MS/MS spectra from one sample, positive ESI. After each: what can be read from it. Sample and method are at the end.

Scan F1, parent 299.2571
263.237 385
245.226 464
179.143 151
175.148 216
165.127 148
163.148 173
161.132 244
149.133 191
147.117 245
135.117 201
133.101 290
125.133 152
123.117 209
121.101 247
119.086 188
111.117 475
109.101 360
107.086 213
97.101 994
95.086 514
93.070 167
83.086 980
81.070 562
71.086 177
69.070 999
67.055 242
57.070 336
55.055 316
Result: Ion formula C18H35O3+; adduct and structure open. Estimated probability 1.00. RT = 4.7 min.
Fragment ions: 55.055 C4H7+ | 57.070 C4H9+ | 67.055 C5H7+ | 69.070 C5H9+ | 71.086 C5H11+ | 81.070 C6H9+ | 83.086 C6H11+ | 93.070 C7H9+ | 95.086 C7H11+ | 97.101 C7H13+ | 107.086 C8H11+ | 109.101 C8H13+ | 111.117 C8H15+ | 119.086 C9H11+ | 123.117 C9H15+ | 125.133 C9H17+ | 135.117 C10H15+ | 147.117 C11H15+ | 149.133 C11H17+ | 161.132 C12H17+ | 163.148 C12H19+ | 245.226 C18H29+ (loss of 3 H2O) | 263.237 C18H31O+ (loss of 2 H2O)

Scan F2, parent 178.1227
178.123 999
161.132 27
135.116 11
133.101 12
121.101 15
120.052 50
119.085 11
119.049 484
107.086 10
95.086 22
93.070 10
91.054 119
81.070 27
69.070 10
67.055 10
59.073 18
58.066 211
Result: Ion formula C11H16NO+; adduct and structure open. Class: Benzene and substituted derivatives. Estimated probability 1.00. RT = 4.6 min.
Chance of each structure for C11H16NO [M]+: (3-formylphenyl)methyl-trimethylazanium, C[N+](C)(C)Cc1cccc(C=O)c1: 34% | (2-formylphenyl)methyl-trimethylazanium, C[N+](C)(C)Cc1ccccc1C=O: 27% | trimethyl(phenacyl)azanium, C[N+](C)(C)CC(=O)c1ccccc1: 16% | (4-formylphenyl)methyl-trimethylazanium, C[N+](C)(C)Cc1ccc(C=O)cc1: 4% | none of these: 19%
Fragment ions: 58.066 C3H8N+ | 81.070 C6H9+ (loss of C5H7NO) | 91.054 C7H7+ (loss of C4H9NO) | 95.086 C7H11+ (loss of C4H5NO) | 119.049 C8H7O+ (loss of C3H9N) | 178.123 C11H16NO+ precursor

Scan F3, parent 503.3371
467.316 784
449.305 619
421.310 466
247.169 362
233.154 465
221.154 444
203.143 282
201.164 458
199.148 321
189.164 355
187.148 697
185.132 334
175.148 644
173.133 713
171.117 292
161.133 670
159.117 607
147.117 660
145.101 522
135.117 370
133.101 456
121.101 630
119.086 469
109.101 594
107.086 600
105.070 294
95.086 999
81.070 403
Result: C30H47O6+; most likely C30H46O6 as [M+H]+. No structure assigned. Estimated probability 0.84. RT = 4.4 min.
Fragment ions: 81.070 C6H9+ | 95.086 C7H11+ | 105.070 C8H9+ | 107.086 C8H11+ | 109.101 C8H13+ | 119.086 C9H11+ | 135.117 C10H15+ | 145.101 C11H13+ | 147.117 C11H15+ | 159.117 C12H15+ | 161.133 C12H17+ | 171.117 C13H15+ | 173.133 C13H17+ | 175.148 C13H19+ | 185.132 C14H17+ | 187.148 C14H19+ | 189.164 C14H21+ | 199.148 C15H19+ | 201.164 C15H21+ | 203.143 C14H19O+ | 221.154 C14H21O2+ | 233.154 C15H21O2+ | 247.169 C16H23O2+ | 421.310 C29H41O2+ (loss of CH6O4) | 449.305 C30H41O3+ (loss of 3 H2O) | 467.316 C30H43O4+ (loss of 2 H2O)

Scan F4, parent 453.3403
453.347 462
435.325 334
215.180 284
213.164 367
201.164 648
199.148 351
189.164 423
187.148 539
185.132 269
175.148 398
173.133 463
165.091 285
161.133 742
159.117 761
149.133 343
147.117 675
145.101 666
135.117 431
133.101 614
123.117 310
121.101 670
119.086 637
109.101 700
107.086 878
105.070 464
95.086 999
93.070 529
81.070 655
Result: Formula only (level 4): ion C27H49O3S+; adduct uncertain. RT = 4.4 min.
Fragment ions: 81.070 C6H9+ | 93.070 C7H9+ | 95.086 C7H11+ | 105.070 C8H9+ | 107.086 C8H11+ | 109.101 C8H13+ | 119.086 C9H11+ | 123.117 C9H15+ | 135.117 C10H15+ | 145.101 C11H13+ | 147.117 C11H15+ | 149.133 C11H17+ | 159.117 C12H15+ | 161.133 C12H17+ | 165.091 C10H13O2+ | 173.133 C13H17+ | 175.148 C13H19+ | 185.132 C14H17+ | 187.148 C14H19+ | 189.164 C14H21+ | 199.148 C15H19+ | 201.164 C15H21+ | 213.164 C16H21+ | 215.180 C16H23+

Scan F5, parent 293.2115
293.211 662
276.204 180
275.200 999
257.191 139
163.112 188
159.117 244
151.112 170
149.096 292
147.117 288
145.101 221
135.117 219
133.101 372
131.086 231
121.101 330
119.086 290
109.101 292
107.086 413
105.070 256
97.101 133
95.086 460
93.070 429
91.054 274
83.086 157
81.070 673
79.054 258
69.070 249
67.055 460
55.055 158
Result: Ion formula C18H29O3+; adduct and structure open. Class: Fatty Acyls. Estimated probability 1.00. RT = 4.5 min.
Fragment ions: 55.055 C4H7+ | 67.055 C5H7+ | 69.070 C5H9+ | 79.054 C6H7+ | 81.070 C6H9+ | 83.086 C6H11+ | 91.054 C7H7+ | 93.070 C7H9+ | 95.086 C7H11+ | 97.101 C7H13+ | 105.070 C8H9+ | 107.086 C8H11+ | 109.101 C8H13+ | 119.086 C9H11+ | 131.086 C10H11+ | 135.117 C10H15+ | 145.101 C11H13+ | 147.117 C11H15+ | 149.096 C10H13O+ | 151.112 C10H15O+ | 159.117 C12H15+ | 163.112 C11H15O+ | 257.191 C18H25O+ (loss of 2 H2O) | 275.200 C18H27O2+ (loss of H2O) | 293.211 C18H29O3+ precursor

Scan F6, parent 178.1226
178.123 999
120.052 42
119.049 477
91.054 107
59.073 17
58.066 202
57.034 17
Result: Ion formula C11H16NO+; adduct and structure open. Class: Benzene and substituted derivatives. Estimated probability 1.00. RT = 4.4 min.
Chance of each structure for C11H16NO [M]+: (3-formylphenyl)methyl-trimethylazanium, C[N+](C)(C)Cc1cccc(C=O)c1: 34% | (2-formylphenyl)methyl-trimethylazanium, C[N+](C)(C)Cc1ccccc1C=O: 27% | trimethyl(phenacyl)azanium, C[N+](C)(C)CC(=O)c1ccccc1: 16% | (4-formylphenyl)methyl-trimethylazanium, C[N+](C)(C)Cc1ccc(C=O)cc1: 4% | none of these: 19%
Fragment ions: 58.066 C3H8N+ | 91.054 C7H7+ (loss of C4H9NO) | 119.049 C8H7O+ (loss of C3H9N) | 178.123 C11H16NO+ precursor

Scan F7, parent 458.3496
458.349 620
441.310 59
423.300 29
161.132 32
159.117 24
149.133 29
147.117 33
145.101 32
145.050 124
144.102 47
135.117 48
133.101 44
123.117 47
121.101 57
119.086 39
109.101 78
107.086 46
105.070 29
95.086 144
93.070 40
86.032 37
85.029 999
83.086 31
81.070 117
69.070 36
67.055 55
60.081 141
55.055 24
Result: CAR 18:1;O2, C25H47NO6, [M+H]+; acylcarnitine by its class-specific fragments. RT = 4.1 min.
Fragment ions: 60.081 C3H10N+ | 67.055 C5H7+ | 81.070 C6H9+ | 85.029 C4H5O2+ | 93.070 C7H9+ | 95.086 C7H11+ | 107.086 C8H11+ | 109.101 C8H13+ | 123.117 C9H15+ | 135.117 C10H15+ | 144.102 C7H14NO2+ | 145.050 C6H9O4+ | 458.349 C25H48NO6+ precursor

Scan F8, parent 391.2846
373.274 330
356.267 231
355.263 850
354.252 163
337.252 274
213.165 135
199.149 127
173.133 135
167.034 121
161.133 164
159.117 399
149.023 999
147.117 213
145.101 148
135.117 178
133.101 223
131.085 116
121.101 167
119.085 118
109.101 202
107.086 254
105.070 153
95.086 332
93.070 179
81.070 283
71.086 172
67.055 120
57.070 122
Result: Ion formula C24H39O4+; adduct and structure open. Class: Steroids and steroid derivatives. Estimated probability 1.00. RT = 4.1 min.
Fragment ions: 57.070 C4H9+ | 67.055 C5H7+ | 71.086 C5H11+ | 81.070 C6H9+ | 93.070 C7H9+ | 95.086 C7H11+ | 105.070 C8H9+ | 107.086 C8H11+ | 109.101 C8H13+ | 119.085 C9H11+ | 131.085 C10H11+ | 135.117 C10H15+ | 145.101 C11H13+ | 147.117 C11H15+ | 149.023 C8H5O3+ | 159.117 C12H15+ | 161.133 C12H17+ | 167.034 C8H7O4+ | 173.133 C13H17+ | 199.149 C15H19+ | 213.165 C16H21+ | 337.252 C24H33O+ (loss of 3 H2O) | 355.263 C24H35O2+ (loss of 2 H2O) | 373.274 C24H37O3+ (loss of H2O)

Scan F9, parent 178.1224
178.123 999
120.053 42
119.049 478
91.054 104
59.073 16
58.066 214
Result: Ion formula C11H16NO+; adduct and structure open. Class: Benzene and substituted derivatives. Estimated probability 1.00. RT = 4.3 min.
Chance of each structure for C11H16NO [M]+: (3-formylphenyl)methyl-trimethylazanium, C[N+](C)(C)Cc1cccc(C=O)c1: 34% | (2-formylphenyl)methyl-trimethylazanium, C[N+](C)(C)Cc1ccccc1C=O: 27% | trimethyl(phenacyl)azanium, C[N+](C)(C)CC(=O)c1ccccc1: 16% | (4-formylphenyl)methyl-trimethylazanium, C[N+](C)(C)Cc1ccc(C=O)cc1: 4% | none of these: 19%
Fragment ions: 58.066 C3H8N+ | 91.054 C7H7+ (loss of C4H9NO) | 119.049 C8H7O+ (loss of C3H9N) | 178.123 C11H16NO+ precursor

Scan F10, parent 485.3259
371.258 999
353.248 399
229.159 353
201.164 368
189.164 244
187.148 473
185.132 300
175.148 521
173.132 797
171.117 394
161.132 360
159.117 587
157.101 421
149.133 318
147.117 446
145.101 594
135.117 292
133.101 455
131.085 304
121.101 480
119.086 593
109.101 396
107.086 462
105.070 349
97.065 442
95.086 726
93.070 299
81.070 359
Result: Ion formula C30H45O5+; adduct and structure open. Class: Prenol lipids. Estimated probability 1.00. RT = 4.0 min.
Fragment ions: 81.070 C6H9+ | 93.070 C7H9+ | 95.086 C7H11+ | 97.065 C6H9O+ | 105.070 C8H9+ | 107.086 C8H11+ | 109.101 C8H13+ | 119.086 C9H11+ | 131.085 C10H11+ | 135.117 C10H15+ | 145.101 C11H13+ | 147.117 C11H15+ | 149.133 C11H17+ | 157.101 C12H13+ | 159.117 C12H15+ | 161.132 C12H17+ | 171.117 C13H15+ | 173.132 C13H17+ | 175.148 C13H19+ | 185.132 C14H17+ | 187.148 C14H19+ | 189.164 C14H21+ | 201.164 C15H21+ | 229.159 C16H21O+ | 353.248 C24H33O2+ | 371.258 C24H35O3+

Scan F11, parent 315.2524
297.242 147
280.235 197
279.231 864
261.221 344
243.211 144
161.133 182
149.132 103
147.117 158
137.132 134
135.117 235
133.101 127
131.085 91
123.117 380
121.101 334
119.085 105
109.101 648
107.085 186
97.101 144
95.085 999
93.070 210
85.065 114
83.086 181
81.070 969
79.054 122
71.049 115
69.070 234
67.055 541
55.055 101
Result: C18H35O4+; most likely C18H34O4 as [M+H]+. No structure assigned. Estimated probability 0.80. RT = 4.6 min.
Chance of each structure for C18H34O4 [M+H]+: 18-hydroxy-(9,10)-epoxy-octadecanoate, O=C(O)CCCCCCCC1OC1CCCCCCCCO: 10% | none of these: 90%
Fragment ions: 55.055 C4H7+ | 67.055 C5H7+ | 69.070 C5H9+ | 71.049 C4H7O+ | 79.054 C6H7+ | 81.070 C6H9+ | 83.086 C6H11+ | 85.065 C5H9O+ | 93.070 C7H9+ | 95.085 C7H11+ | 97.101 C7H13+ | 107.085 C8H11+ | 109.101 C8H13+ | 119.085 C9H11+ | 123.117 C9H15+ | 131.085 C10H11+ | 135.117 C10H15+ | 137.132 C10H17+ | 147.117 C11H15+ | 149.132 C11H17+ | 161.133 C12H17+ | 243.211 C18H27+ (loss of H8O4) | 261.221 C18H29O+ (loss of 3 H2O) | 279.231 C18H31O2+ (loss of 2 H2O) | 297.242 C18H33O3+ (loss of H2O)

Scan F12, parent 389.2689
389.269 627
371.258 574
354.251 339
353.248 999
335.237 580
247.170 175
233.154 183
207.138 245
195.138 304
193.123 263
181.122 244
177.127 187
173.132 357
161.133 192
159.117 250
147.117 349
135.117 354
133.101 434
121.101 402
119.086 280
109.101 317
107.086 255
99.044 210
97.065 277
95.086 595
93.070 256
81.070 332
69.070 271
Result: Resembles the [M+H-H2O]+ spectrum of ChenoDeoxyCholic acid (CC(CCC(=O)O)C1CCC2C3C(O)CC4CC(O)CCC4(C)C3CCC12C, m/z 375.2894); the precursor differs by +O -H2. 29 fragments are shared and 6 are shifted. Ion formula C24H37O4+. Treat the relationship as a lead only. RT = 4.5 min.
Fragment ions: 69.070 C5H9+ | 81.070 C6H9+ | 93.070 C7H9+ | 95.086 C7H11+ | 97.065 C6H9O+ | 99.044 C5H7O2+ | 107.086 C8H11+ | 109.101 C8H13+ | 119.086 C9H11+ | 135.117 C10H15+ | 147.117 C11H15+ | 159.117 C12H15+ | 161.133 C12H17+ | 173.132 C13H17+ | 177.127 C12H17O+ | 181.122 C11H17O2+ | 193.123 C12H17O2+ | 195.138 C12H19O2+ | 207.138 C13H19O2+ | 247.170 C16H23O2+ | 335.237 C24H31O+ (loss of 3 H2O) | 353.248 C24H33O2+ (loss of 2 H2O) | 371.258 C24H35O3+ (loss of H2O) | 389.269 C24H37O4+ precursor

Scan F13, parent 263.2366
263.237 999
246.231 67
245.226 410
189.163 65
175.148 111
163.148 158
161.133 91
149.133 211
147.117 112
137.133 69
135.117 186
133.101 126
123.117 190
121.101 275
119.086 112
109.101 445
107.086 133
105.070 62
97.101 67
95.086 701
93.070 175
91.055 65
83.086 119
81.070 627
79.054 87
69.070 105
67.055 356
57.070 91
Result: Ion formula C18H31O+; adduct and structure open. Class: Fatty Acyls. Estimated probability 1.00. RT = 4.5 min.
Fragment ions: 57.070 C4H9+ | 67.055 C5H7+ | 69.070 C5H9+ | 79.054 C6H7+ | 81.070 C6H9+ | 83.086 C6H11+ | 91.055 C7H7+ | 93.070 C7H9+ | 95.086 C7H11+ | 97.101 C7H13+ | 105.070 C8H9+ | 107.086 C8H11+ | 109.101 C8H13+ | 119.086 C9H11+ | 123.117 C9H15+ | 135.117 C10H15+ | 137.133 C10H17+ | 147.117 C11H15+ | 149.133 C11H17+ | 161.133 C12H17+ | 163.148 C12H19+ | 175.148 C13H19+ (loss of C5H12O) | 189.163 C14H21+ (loss of C4H10O) | 245.226 C18H29+ (loss of H2O) | 263.237 C18H31O+ precursor

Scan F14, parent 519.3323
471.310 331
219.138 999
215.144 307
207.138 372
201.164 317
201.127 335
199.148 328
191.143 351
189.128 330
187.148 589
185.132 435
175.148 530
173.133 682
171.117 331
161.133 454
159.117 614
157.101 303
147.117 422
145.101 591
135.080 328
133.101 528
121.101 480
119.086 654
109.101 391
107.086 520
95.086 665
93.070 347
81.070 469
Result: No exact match. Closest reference: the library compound, CC1CCC2(C(=O)O)CCC3(C)C(=CCC4C5(C)C(O)C(O)C(O)C(C)(C)C5CCC43C)C2C1(C)O ([M+H]+ 505.3524), shifted by +13.9793 (+O -H2). (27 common, 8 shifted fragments) Ion C30H47O7+, neutral C30H46O7. The scaffold is a hypothesis. RT = 4.0 min.
Fragment ions: 93.070 C7H9+ | 95.086 C7H11+ | 107.086 C8H11+ | 119.086 C9H11+ | 135.080 C9H11O+ | 145.101 C11H13+ | 147.117 C11H15+ | 157.101 C12H13+ | 159.117 C12H15+ | 161.133 C12H17+ | 171.117 C13H15+ | 173.133 C13H17+ | 175.148 C13H19+ | 185.132 C14H17+ | 187.148 C14H19+ | 189.128 C13H17O+ | 191.143 C13H19O+ | 199.148 C15H19+ | 201.127 C14H17O+ | 201.164 C15H21+ | 215.144 C15H19O+ | 219.138 C14H19O2+

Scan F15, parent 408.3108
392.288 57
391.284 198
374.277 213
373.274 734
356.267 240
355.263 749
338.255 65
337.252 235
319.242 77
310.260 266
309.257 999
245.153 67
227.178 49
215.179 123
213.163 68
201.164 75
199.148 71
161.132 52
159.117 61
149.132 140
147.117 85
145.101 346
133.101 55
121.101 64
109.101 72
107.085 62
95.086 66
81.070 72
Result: Level 3: C24H38O4 | [M+NH4]+ | 12-Ketolithocholic acid or isomer | CC(CCC(=O)O)C1CCC2C3CCC4CC(O)CCC4(C)C3CC(=O)C12C. Class: Steroids and steroid derivatives. RT = 4.7 min.
Fragment ions: 81.070 C6H9+ | 95.086 C7H11+ | 107.085 C8H11+ | 109.101 C8H13+ | 145.101 C11H13+ | 147.117 C11H15+ | 149.132 C11H17+ | 159.117 C12H15+ | 161.132 C12H17+ | 199.148 C15H19+ | 201.164 C15H21+ | 213.163 C16H21+ | 215.179 C16H23+ | 309.257 C23H33+ (loss of CH9NO4) | 337.252 C24H33O+ (loss of H9NO3) | 355.263 C24H35O2+ (loss of 2 H2O + NH3) | 373.274 C24H37O3+ (loss of H2O + NH3) | 391.284 C24H39O4+ (loss of NH3)

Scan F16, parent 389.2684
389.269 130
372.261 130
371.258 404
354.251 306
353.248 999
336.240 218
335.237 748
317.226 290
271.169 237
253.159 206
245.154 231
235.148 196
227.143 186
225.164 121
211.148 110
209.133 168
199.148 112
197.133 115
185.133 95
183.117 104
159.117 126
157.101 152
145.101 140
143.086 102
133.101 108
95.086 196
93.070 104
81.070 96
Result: Ion formula C24H37O4+; adduct and structure open. Class: Steroids and steroid derivatives. Estimated probability 1.00. RT = 3.9 min.
Fragment ions: 81.070 C6H9+ | 93.070 C7H9+ | 95.086 C7H11+ | 143.086 C11H11+ | 145.101 C11H13+ | 157.101 C12H13+ | 159.117 C12H15+ | 183.117 C14H15+ | 185.133 C14H17+ | 197.133 C15H17+ | 199.148 C15H19+ | 209.133 C16H17+ | 211.148 C16H19+ | 225.164 C17H21+ | 227.143 C16H19O+ | 245.154 C16H21O2+ | 271.169 C18H23O2+ | 317.226 C24H29+ (loss of H8O4) | 335.237 C24H31O+ (loss of 3 H2O) | 353.248 C24H33O2+ (loss of 2 H2O) | 371.258 C24H35O3+ (loss of H2O) | 389.269 C24H37O4+ precursor

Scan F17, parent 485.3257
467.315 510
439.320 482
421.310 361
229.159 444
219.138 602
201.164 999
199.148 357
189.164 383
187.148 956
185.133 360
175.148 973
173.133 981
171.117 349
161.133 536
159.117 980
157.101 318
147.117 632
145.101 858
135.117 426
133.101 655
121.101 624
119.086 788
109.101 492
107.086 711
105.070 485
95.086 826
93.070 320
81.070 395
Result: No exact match. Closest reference: Asiatic Acid, CC1CCC2(C(=O)O)CCC3(C)C(=CCC4C5(C)CC(O)C(O)C(C)(CO)C5CCC43C)C2C1C ([M+H-H2O]+ 471.3469), shifted by +13.9793 (+O -H2). (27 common, 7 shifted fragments) That gives C30H45O5+. Most simply CH2 oxidized to a carbonyl, position undetermined. The scaffold is a hypothesis. RT = 4.5 min.
Fragment ions: 81.070 C6H9+ | 93.070 C7H9+ | 95.086 C7H11+ | 105.070 C8H9+ | 107.086 C8H11+ | 109.101 C8H13+ | 119.086 C9H11+ | 135.117 C10H15+ | 145.101 C11H13+ | 147.117 C11H15+ | 157.101 C12H13+ | 159.117 C12H15+ | 161.133 C12H17+ | 171.117 C13H15+ | 173.133 C13H17+ | 175.148 C13H19+ | 187.148 C14H19+ | 189.164 C14H21+ | 199.148 C15H19+ | 201.164 C15H21+ | 219.138 C14H19O2+ | 229.159 C16H21O+ | 421.310 C29H41O2+ (loss of CH2O2 + H2O) | 439.320 C29H43O3+ (loss of CH2O2) | 467.315 C30H43O4+ (loss of H2O)

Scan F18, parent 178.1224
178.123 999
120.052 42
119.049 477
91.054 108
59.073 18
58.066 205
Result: Ion formula C11H16NO+; adduct and structure open. Class: Benzene and substituted derivatives. Estimated probability 1.00. RT = 4.1 min.
Chance of each structure for C11H16NO [M]+: (3-formylphenyl)methyl-trimethylazanium, C[N+](C)(C)Cc1cccc(C=O)c1: 34% | (2-formylphenyl)methyl-trimethylazanium, C[N+](C)(C)Cc1ccccc1C=O: 27% | trimethyl(phenacyl)azanium, C[N+](C)(C)CC(=O)c1ccccc1: 16% | (4-formylphenyl)methyl-trimethylazanium, C[N+](C)(C)Cc1ccc(C=O)cc1: 4% | none of these: 19%
Fragment ions: 58.066 C3H8N+ | 91.054 C7H7+ (loss of C4H9NO) | 119.049 C8H7O+ (loss of C3H9N) | 178.123 C11H16NO+ precursor

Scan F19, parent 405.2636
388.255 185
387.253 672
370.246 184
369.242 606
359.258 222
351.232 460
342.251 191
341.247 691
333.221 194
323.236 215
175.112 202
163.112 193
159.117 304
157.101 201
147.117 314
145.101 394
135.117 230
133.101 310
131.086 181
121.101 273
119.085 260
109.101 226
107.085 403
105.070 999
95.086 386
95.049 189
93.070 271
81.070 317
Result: Level 3: related to the [M+H-H2O]+ ion of cholic acid, CC(CCC(=O)O)C1CCC2C3C(O)CC4CC(O)CCC4(C)C3CC(O)C12C, with +O -H2 (+13.9793 Da). 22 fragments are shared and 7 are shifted. Ion formula C24H37O5+. The formula is firmer than the structure. RT = 4.2 min.
Fragment ions: 81.070 C6H9+ | 93.070 C7H9+ | 95.049 C6H7O+ | 95.086 C7H11+ | 105.070 C8H9+ | 107.085 C8H11+ | 109.101 C8H13+ | 119.085 C9H11+ | 131.086 C10H11+ | 135.117 C10H15+ | 145.101 C11H13+ | 147.117 C11H15+ | 157.101 C12H13+ | 159.117 C12H15+ | 163.112 C11H15O+ | 175.112 C12H15O+ | 323.236 C23H31O+ (loss of CH6O4) | 351.232 C24H31O2+ (loss of 3 H2O) | 369.242 C24H33O3+ (loss of 2 H2O) | 387.253 C24H35O4+ (loss of H2O)

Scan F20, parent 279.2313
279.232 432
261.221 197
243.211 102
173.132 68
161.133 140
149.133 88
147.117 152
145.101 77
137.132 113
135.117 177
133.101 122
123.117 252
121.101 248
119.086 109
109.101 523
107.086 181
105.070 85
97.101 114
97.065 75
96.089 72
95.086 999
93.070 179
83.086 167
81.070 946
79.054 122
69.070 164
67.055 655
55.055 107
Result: Ion formula C18H31O2+; adduct and structure open. Class: Fatty Acyls. Estimated probability 1.00. RT = 4.6 min.
Fragment ions: 55.055 C4H7+ | 67.055 C5H7+ | 69.070 C5H9+ | 79.054 C6H7+ | 81.070 C6H9+ | 83.086 C6H11+ | 93.070 C7H9+ | 95.086 C7H11+ | 97.065 C6H9O+ | 97.101 C7H13+ | 105.070 C8H9+ | 107.086 C8H11+ | 109.101 C8H13+ | 119.086 C9H11+ | 123.117 C9H15+ | 135.117 C10H15+ | 137.132 C10H17+ | 145.101 C11H13+ | 147.117 C11H15+ | 149.133 C11H17+ | 161.133 C12H17+ | 243.211 C18H27+ (loss of 2 H2O) | 261.221 C18H29O+ (loss of H2O) | 279.232 C18H31O2+ precursor

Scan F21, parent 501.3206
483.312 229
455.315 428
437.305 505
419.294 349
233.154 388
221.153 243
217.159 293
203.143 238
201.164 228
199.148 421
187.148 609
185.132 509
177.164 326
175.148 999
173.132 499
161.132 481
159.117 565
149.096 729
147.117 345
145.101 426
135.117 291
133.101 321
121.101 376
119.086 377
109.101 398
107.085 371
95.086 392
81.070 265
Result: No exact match. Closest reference: ilexgeninA, CC1CCC2(C(=O)O)CCC3(C)C(=CCC4C5(C)CCC(O)C(C)(C(=O)O)C5CCC43C)C2C1(C)O ([M+H]+ 503.3367), shifted by -2.0157 (-H2). 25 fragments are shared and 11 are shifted. Likely C30H44O6, observed as [M+H]+. Treat the relationship as a lead only. RT = 4.6 min.
Fragment ions: 81.070 C6H9+ | 95.086 C7H11+ | 107.085 C8H11+ | 109.101 C8H13+ | 119.086 C9H11+ | 135.117 C10H15+ | 145.101 C11H13+ | 147.117 C11H15+ | 159.117 C12H15+ | 161.132 C12H17+ | 173.132 C13H17+ | 175.148 C13H19+ | 177.164 C13H21+ | 185.132 C14H17+ | 187.148 C14H19+ | 199.148 C15H19+ | 201.164 C15H21+ | 217.159 C15H21O+ | 221.153 C14H21O2+ | 419.294 C29H39O2+ (loss of CH6O4) | 437.305 C29H41O3+ (loss of CH2O2 + H2O) | 483.312 C30H43O5+ (loss of H2O)

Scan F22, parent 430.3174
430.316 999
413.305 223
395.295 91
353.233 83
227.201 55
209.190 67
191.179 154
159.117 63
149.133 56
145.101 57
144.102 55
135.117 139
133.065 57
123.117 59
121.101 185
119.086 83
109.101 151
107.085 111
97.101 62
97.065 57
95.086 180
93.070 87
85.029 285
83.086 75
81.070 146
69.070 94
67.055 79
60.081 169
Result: acylcarnitine; CAR 16:1;O2; C23H43NO6; [M+H]+. RT = 4.4 min.
Fragment ions: 60.081 C3H10N+ | 67.055 C5H7+ | 69.070 C5H9+ | 81.070 C6H9+ | 83.086 C6H11+ | 85.029 C4H5O2+ | 93.070 C7H9+ | 95.086 C7H11+ | 97.065 C6H9O+ | 97.101 C7H13+ | 107.085 C8H11+ | 109.101 C8H13+ | 119.086 C9H11+ | 123.117 C9H15+ | 133.065 C9H9O+ | 135.117 C10H15+ | 144.102 C7H14NO2+ | 145.101 C11H13+ | 149.133 C11H17+ | 159.117 C12H15+ | 191.179 C14H23+ | 209.190 C14H25O+ | 227.201 C14H27O2+ | 353.233 C20H33O5+ (loss of C3H11NO) | 430.316 C23H44NO6+ precursor

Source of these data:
Sample origin: Mus musculus
Mass spectrometer: Q Exactive
Study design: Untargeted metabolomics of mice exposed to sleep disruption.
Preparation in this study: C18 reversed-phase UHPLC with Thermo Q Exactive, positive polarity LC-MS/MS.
Strain: C57BL/6N
Method: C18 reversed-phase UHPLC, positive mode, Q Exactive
Treatment: sleep disruption (group not specified)
Title: ONR MouseStudy
Tags: Sleep disruption
Accession: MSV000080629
